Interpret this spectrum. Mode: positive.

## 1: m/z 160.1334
>25%: 83.0504 [C5H7O+]	84.0812 [C5H10N+]	84.9612	101.0603 [C5H9O2+]	158.1182	160.1332 [precursor]
<25%: 60.0839	70.0672	73.0658 [C4H9O+]	84.0469	86.0969 [C5H12N+]	86.9944	98.9767	100.0767 [C5H10NO+]	102.0515	102.9697	105.0023	112.1104
Call: Ion formula C8H18NO2+; adduct and structure open. Eluted at 0.3 min.

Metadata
Source: Acinonyx jubatus
MS platform: maXis
Preparation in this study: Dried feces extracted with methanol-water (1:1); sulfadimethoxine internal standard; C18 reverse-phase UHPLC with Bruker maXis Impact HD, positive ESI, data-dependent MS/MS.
Health: unhealthy
Material: feces
Treatment: original diet (Special Beef)
Method: C18 positive ESI maXis
Project: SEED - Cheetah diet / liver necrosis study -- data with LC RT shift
